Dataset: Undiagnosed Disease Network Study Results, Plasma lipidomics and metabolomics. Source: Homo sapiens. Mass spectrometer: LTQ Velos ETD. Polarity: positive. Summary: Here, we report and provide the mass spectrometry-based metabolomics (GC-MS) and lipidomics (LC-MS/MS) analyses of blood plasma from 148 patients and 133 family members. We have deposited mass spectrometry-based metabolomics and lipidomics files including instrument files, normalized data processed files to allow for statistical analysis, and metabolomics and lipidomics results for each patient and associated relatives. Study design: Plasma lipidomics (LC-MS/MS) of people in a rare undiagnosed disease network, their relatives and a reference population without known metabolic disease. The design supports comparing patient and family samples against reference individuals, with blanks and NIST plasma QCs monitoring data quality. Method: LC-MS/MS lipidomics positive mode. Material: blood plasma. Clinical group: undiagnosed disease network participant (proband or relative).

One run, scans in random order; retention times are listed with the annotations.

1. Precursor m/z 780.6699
250.2529  10 = C17H32N+ | 252.2686  12 = C17H34N+ | 264.2685  100 = C18H34N+ | 282.2789  11 = C18H36NO+ | 602.6237  5 = C41H80NO+ | 618.6185  3
Result: Ion C47H90NO7+, likely [M+H-H2O]+ of C47H91NO8; structure open. Class: Sphingolipids. (p = 0.99). Observed at 24.0 min.

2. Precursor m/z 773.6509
121.1011  4 | 184.0733  23 = C5H15NO4P+ | 264.2686  57 = C18H34N+ | 392.3888  23 = C26H50NO+ | 614.6235  100 = C42H80NO+ | 632.6340  48 = C42H82NO2+
Result: Composition C44H90N2O6P+; not identified further. (p = 1.00). Observed at 24.4 min.

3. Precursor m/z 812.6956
125.0001  4 | 184.0732  88 | 185.0768  4 | 252.2684  10 = C17H34N+ | 264.2684  100 = C18H34N+ | 282.2787  14 = C18H36NO+ | 632.6301  3
Result: HexCer 18:1;O2/24:0, C48H93NO8, [M+H]+; hexosylceramide by its class-specific fragments. Double-bond positions are not determined. Observed at 24.4 min.

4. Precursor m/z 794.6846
252.2687  11 = C17H34N+ | 264.2685  100 = C18H34N+ | 282.2790  11 = C18H36NO+ | 616.6393  5 = C42H82NO+ | 632.6344  3
Result: Ion C48H92NO7+, likely [M+H-H2O]+ of C48H93NO8; structure open. Class: Sphingolipids. (p = 0.99). Observed at 24.4 min.

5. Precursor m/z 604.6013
236.2373  10 = C16H30N+ | 250.2530  5 = C17H32N+ | 252.2686  12 = C17H34N+ | 264.2686  100 = C18H34N+ | 282.2790  19 = C18H36NO+
Result: Cer 18:1;O2/22:0, C40H79NO3, [M+H-H2O]+; ceramide by its class-specific fragments. Double-bond positions are not determined. Observed at 24.5 min.

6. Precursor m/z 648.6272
101.0723  6 | 110.1237  5 | 172.0273  6 | 252.2678  10 = C17H34N+ | 264.2683  100 = C18H34N+ | 266.0851  7 | 282.2778  12 | 284.8639  6 | 308.1748  6 | 355.9687  5 | 514.4554  6 | 634.8788  6 | 648.6314  14 = C42H82NO3+ precursor
Result: Fragments are those of a ceramide. Mass fits Cer 18:1;O2/24:1, C42H81NO3, as [M+H]+. Double-bond positions are not determined. Observed at 24.4 min.

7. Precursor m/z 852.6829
184.0724  100 = C5H15NO4P+ | 792.6769  15 = C49H93O5P+• | 793.6677  8
Result: Level 3: PC O-42:4 | C50H94NO7P | [M+H]+. Observed at 24.0 min.

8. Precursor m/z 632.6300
252.2688  12 = C17H34N+ | 253.2722  4 | 264.2688  100 = C18H34N+ | 265.2721  41 | 266.2751  6 | 282.2791  21 = C18H36NO+ | 283.2825  9 | 392.3882  3 | 614.6235  14 = C42H80NO+ loss of H2O | 632.6339  5 = C42H82NO2+ precursor
Result: [M+H-H2O]+ of Cer 18:1;O2/24:0, C42H83NO3 (rule-based lipid annotation). Double-bond positions are not determined. Observed at 24.4 min.

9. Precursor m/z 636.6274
162.0591  5 | 179.0803  5 | 202.9900  5 | 228.7581  5 | 250.2537  8 | 252.2680  7 = C17H34N+ | 264.2686  100 = C18H34N+ | 282.2792  30 = C18H36NO+ | 300.2906  14 | 336.4006  6 | 383.4433  5 | 429.9872  6 | 626.3854  6 | 636.6293  12 = C41H82NO3+ precursor
Result: Head-group and chain ions give ceramide: Cer 18:1;O2/23:0, C41H81NO3, [M+H]+. Observed at 24.9 min.

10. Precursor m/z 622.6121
132.1680  5 | 190.1422  4 | 217.2446  3 | 234.0362  3 | 236.2368  10 = C16H30N+ | 252.2685  12 = C17H34N+ | 252.9603  5 | 255.9731  4 | 264.2682  100 = C18H34N+ | 282.2795  19 = C18H36NO+ | 284.2750  5 | 287.8784  4 | 300.2853  4 | 339.0473  4 | 375.9457  4 | 384.6817  5 | 385.6517  4 | 389.0283  4 | 473.1221  3 | 499.3185  4 | 518.9976  4 | 530.2925  4
Result: Lipid: Cer 18:1;O2/22:0 (C40H79NO3, [M+H]+). Double-bond positions are not determined. Observed at 24.5 min.

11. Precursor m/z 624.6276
256.2635  4 = C16H34NO+ | 266.2841  21 = C18H36N+ | 284.2947  38 = C18H38NO+ | 302.3053  7 = C18H40NO2+ | 340.3571  20 = C22H46NO+ | 588.6078  7 = C40H78NO+ loss of 2 H2O | 606.6184  100 = C40H80NO2+ loss of H2O
Result: Cer 40:0;O2, C40H81NO3, [M+H]+ (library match). Observed at 24.8 min.
